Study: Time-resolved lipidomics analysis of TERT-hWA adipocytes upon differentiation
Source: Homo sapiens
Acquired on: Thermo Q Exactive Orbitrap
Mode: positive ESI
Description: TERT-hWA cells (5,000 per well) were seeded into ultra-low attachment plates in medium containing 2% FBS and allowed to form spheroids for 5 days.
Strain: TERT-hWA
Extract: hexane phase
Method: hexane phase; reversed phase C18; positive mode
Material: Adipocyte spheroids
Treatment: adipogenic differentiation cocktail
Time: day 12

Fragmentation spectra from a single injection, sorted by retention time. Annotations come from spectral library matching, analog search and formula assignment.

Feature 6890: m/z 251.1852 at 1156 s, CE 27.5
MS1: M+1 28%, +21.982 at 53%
INTENSE (above 33% of base peak): m/z 59.050 [C3H7O+]; 98.985; 101.097 [C6H13O+]
MODERATE (8-33%): m/z 89.060 [C4H9O2+]; 117.091 [C6H13O2+]; 159.042
FAINT (below 8%): m/z 57.034 [C3H5O+]; 57.071 [C4H9+]; 61.066 [C3H9O+]; 75.045; 77.060 [C3H9O2+]; 83.086 [C6H11+]; 95.050; 97.008; 99.081; 119.107; 133.086 [C6H13O3+]; 137.096; 149.024; 153.070; 233.036; 233.191
Result: Ion C12H27O5+, likely [M+H]+ of C12H26O5; structure open. Confidence 0.98.
Candidates for C12H26O5 [M+H]+, with the chance of each: Tetrapropylene glycol, CC(O)COC(C)COC(C)COC(C)CO: 0.31; 1-[2-[2-(2-hydroxypropoxy)propoxy]propoxy]propan-2-ol, CC(O)COCC(C)OCC(C)OCC(C)O: 0.06; 3-[3-[3-(3-hydroxypropoxy)propoxy]propoxy]propan-1-ol, OCCCOCCCOCCCOCCCO: 0.05; CC(O)COC(C)COCC(C)OCC(C)O: 0.03; none of these: 0.55

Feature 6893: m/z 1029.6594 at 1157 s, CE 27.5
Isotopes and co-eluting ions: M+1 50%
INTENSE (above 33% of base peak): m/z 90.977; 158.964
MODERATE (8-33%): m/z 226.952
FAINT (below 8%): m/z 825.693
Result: No annotation.

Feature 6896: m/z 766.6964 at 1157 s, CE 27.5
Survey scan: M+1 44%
INTENSE (above 33% of base peak): m/z 57.071 [C4H9+]; 71.086 [C5H11+]; 81.071 [C6H9+]; 83.086 [C6H11+]; 95.086 [C7H11+]; 109.102 [C8H13+]; 493.426 [C31H57O4+]; 495.441 [C31H59O4+]; 521.458 [C33H61O4+]; 523.474 [C33H63O4+]
MODERATE (8-33%): m/z 67.055 [C5H7+]; 69.071 [C5H9+]; 85.102 [C6H13+]; 93.070 [C7H9+]; 97.007; 97.102 [C7H13+]; 111.117 [C8H15+]; 121.101 [C9H13+]; 123.117 [C9H15+]; 135.117 [C10H15+]; 209.191 [C14H25O+]; 211.206 [C14H27O+]; 237.222 [C16H29O+]; 549.488; 551.504 [C35H67O4+]
FAINT (below 8%): m/z 102.128 [C6H16N+]; 163.149 [C12H19+]; 183.175 [C12H23O+]
Result: Level 3: TG 44:1 | C47H88O6 | [M+NH4]+. Sum composition; the individual chains are not resolved.

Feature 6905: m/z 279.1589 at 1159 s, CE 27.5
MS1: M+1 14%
INTENSE (above 33% of base peak): m/z 149.024 [C8H5O3+]
MODERATE (8-33%): m/z 57.071 [C4H9+]; 191.071 [C11H11O3+]; 209.081 [C11H13O4+]
FAINT (below 8%): m/z 101.060; 167.034 [C8H7O4+]
Result: Ion C16H23O4+, likely [M+H]+ of C16H22O4; structure open. Confidence 0.96.
Candidates for C16H22O4 [M+H]+, with the chance of each: 2-O-pentan-2-yl 1-O-propyl benzene-1,2-dicarboxylate, CCCOC(=O)c1ccccc1C(=O)OC(C)CCC: 0.06; Dibutyl phthalate, CCCCOC(=O)c1ccccc1C(=O)OCCCC: 0.04; Diisobutyl phthalate, CC(C)COC(=O)c1ccccc1C(=O)OCC(C)C: 0.03; none of these: 0.87

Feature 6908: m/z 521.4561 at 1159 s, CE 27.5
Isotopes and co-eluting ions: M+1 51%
INTENSE (above 33% of base peak): m/z 57.071 [C4H9+]; 67.055 [C5H7+]; 69.071 [C5H9+]; 71.086 [C5H11+]; 81.071 [C6H9+]; 83.086 [C6H11+]; 85.102 [C6H13+]; 95.086 [C7H11+]; 97.102 [C7H13+]; 109.102 [C8H13+]; 121.102 [C9H13+]; 123.117 [C9H15+]; 521.458 [C33H61O4+ (precursor)]
MODERATE (8-33%): m/z 55.055 [C4H7+]; 93.070 [C7H9+]; 97.006; 107.086 [C8H11+]; 111.117 [C8H15+]; 135.117 [C10H15+]; 137.133 [C10H17+]; 149.133 [C11H17+]; 191.180 [C14H23+]; 209.191 [C14H25O+]; 211.206 [C14H27O+]; 237.221
FAINT (below 8%): m/z 79.055 [C6H7+]; 97.009; 151.148 [C11H19+]
Result: Ion C33H61O4+, likely [M+H-H2O]+ of C33H62O5; structure open. Confidence 0.92.

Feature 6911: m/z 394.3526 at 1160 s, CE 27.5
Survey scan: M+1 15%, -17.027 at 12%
INTENSE (above 33% of base peak): m/z 89.060; 133.086; 195.123 [C8H19O5+]
MODERATE (8-33%): m/z 97.006; 97.009; 107.071 [C4H11O3+]; 149.118 [C7H17O3+]; 151.097 [C6H15O4+]; 177.113; 394.348
FAINT (below 8%): m/z 57.071 [C4H9+]; 67.043; 71.086 [C5H11+]; 85.102 [C6H13+]; 98.029; 103.049; 160.077; 227.202; 377.265
Result: Ion C21H48NO5+, likely [M+NH4]+ of C21H44O5; structure open. Confidence 0.96.
Candidates for C21H44O5 [M+NH4]+, with the chance of each: 2-[2-[2-(2-tridecoxyethoxy)ethoxy]ethoxy]ethanol, CCCCCCCCCCCCCOCCOCCOCCOCCO: 0.13; 2-[2-[2-(2-tridecan-7-yloxyethoxy)ethoxy]ethoxy]ethanol, CCCCCCC(CCCCCC)OCCOCCOCCOCCO: 0.06; CCCCCCCCCCCC(C)OCCOCCOCCOCCO (in silico): 0.04; none of these: 0.77

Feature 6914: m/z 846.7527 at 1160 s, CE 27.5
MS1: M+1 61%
INTENSE (above 33% of base peak): m/z 547.473 [C35H63O4+]; 575.505 [C37H67O4+]
MODERATE (8-33%): m/z 67.055 [C5H7+]; 69.071 [C5H9+]; 81.071 [C6H9+]; 83.086 [C6H11+]; 95.086 [C7H11+]; 97.102 [C7H13+]; 109.102 [C8H13+]; 111.117 [C8H15+]; 121.102 [C9H13+]; 123.117 [C9H15+]; 135.117 [C10H15+]; 149.133 [C11H17+]; 237.222 [C16H29O+]; 265.253 [C18H33O+]; 549.489 [C35H65O4+]
FAINT (below 8%): m/z 63.945; 71.086 [C5H11+]; 93.070 [C7H9+]; 107.086 [C8H11+]; 137.133 [C10H17+]; 163.148; 219.211 [C16H27+]; 247.242; 311.258 [C19H35O3+]; 339.290; 573.489 [C37H65O4+]
Result: Lipid: TG 50:3 (C53H96O6, [M+NH4]+).

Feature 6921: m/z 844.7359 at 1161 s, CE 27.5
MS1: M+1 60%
INTENSE (above 33% of base peak): m/z 67.055 [C5H7+]; 71.086 [C5H11+]; 81.071 [C6H9+]; 83.086 [C6H11+]; 95.086 [C7H11+]; 97.102 [C7H13+]; 109.102 [C8H13+]; 121.102 [C9H13+]; 135.117 [C10H15+]; 313.274 [C19H37O3+]; 523.473 [C33H63O4+]; 547.474 [C35H63O4+]; 549.489 [C35H65O4+]; 573.488 [C37H65O4+]
MODERATE (8-33%): m/z 69.071 [C5H9+]; 85.102 [C6H13+]; 93.070 [C7H9+]; 119.086 [C9H11+]; 123.117 [C9H15+]; 133.101 [C10H13+]; 149.133 [C11H17+]; 203.180 [C15H23+]; 237.222 [C16H29O+]; 261.222 [C18H29O+]; 269.227 [C20H29+]; 285.243 [C17H33O3+]; 311.258; 571.473 [C37H63O4+]
Result: Ion C53H98NO6+, likely [M+NH4]+ of C53H94O6; structure open. Confidence 0.96.

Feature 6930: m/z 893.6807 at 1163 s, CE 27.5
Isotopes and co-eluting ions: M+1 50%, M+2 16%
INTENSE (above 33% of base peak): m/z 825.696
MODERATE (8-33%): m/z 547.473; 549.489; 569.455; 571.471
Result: Unknown.

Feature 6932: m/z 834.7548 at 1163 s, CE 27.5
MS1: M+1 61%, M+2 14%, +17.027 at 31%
INTENSE (above 33% of base peak): m/z 95.086 [C7H11+]; 535.473 [C34H63O4+]; 547.473 [C35H63O4+]; 563.505 [C36H67O4+]; 575.504 [C37H67O4+]
MODERATE (8-33%): m/z 67.055 [C5H7+]; 69.071 [C5H9+]; 71.086 [C5H11+]; 81.071 [C6H9+]; 83.086 [C6H11+]; 85.102 [C6H13+]; 97.102 [C7H13+]; 109.102 [C8H13+]; 111.117 [C8H15+]; 121.102 [C9H13+]; 123.117 [C9H15+]; 135.117 [C10H15+]; 137.133 [C10H17+]; 149.133 [C11H17+]; 219.212 [C16H27+]; 237.222 [C16H29O+]; 265.253 [C18H33O+]
FAINT (below 8%): m/z 85.065 [C5H9O+]; 97.007; 107.086 [C8H11+]; 151.148 [C11H19+]; 163.148 [C12H19+]; 549.487
Result: Lipid: TG 49:2 (C52H96O6, [M+NH4]+). Only the total of carbons and double bonds is known.

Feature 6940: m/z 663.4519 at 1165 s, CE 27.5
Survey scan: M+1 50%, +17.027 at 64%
INTENSE (above 33% of base peak): m/z 495.267 [C30H40O4P+]; 551.329 [C34H48O4P+]
MODERATE (8-33%): m/z 439.205 [C26H32O4P+]; 555.325
FAINT (below 8%): m/z 55.030; 57.071; 97.008; 383.141 [C22H24O4P+]; 607.393 [C38H56O4P+]; 611.387
Result: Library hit: Tris(2,4-di-tert-butylphenyl)phosphate; C42H63O4P; [M+H]+; c1(OP(=O)(Oc2ccc(C(C)(C)C)cc2C(C)(C)C)Oc2ccc(C(C)(C)C)cc2C(C)(C)C)ccc(C(C)(C)C)cc1C(C)(C)C.

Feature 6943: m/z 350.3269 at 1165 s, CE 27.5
INTENSE (above 33% of base peak): m/z 89.060; 97.007; 151.097 [C6H15O4+]
MODERATE (8-33%): m/z 57.071 [C4H9+]; 71.086 [C5H11+]; 107.071 [C4H11O3+]; 133.086; 149.118 [C7H17O3+]
FAINT (below 8%): m/z 85.102 [C6H13+]; 87.045 [C4H7O2+]; 110.055; 121.123; 124.881; 147.971; 171.139 [C10H19O2+]; 301.352
Result: Ion C19H44NO4+, likely [M+NH4]+ of C19H40O4; structure open. Confidence 0.91.
Candidates for C19H40O4 [M+NH4]+, with the chance of each: 2-[2-(2-tridecoxyethoxy)ethoxy]ethanol, CCCCCCCCCCCCCOCCOCCOCCO: 0.49; 2-[2-(2-tridecan-2-yloxyethoxy)ethoxy]ethanol, CCCCCCCCCCCC(C)OCCOCCOCCO: 0.05; none of these: 0.46
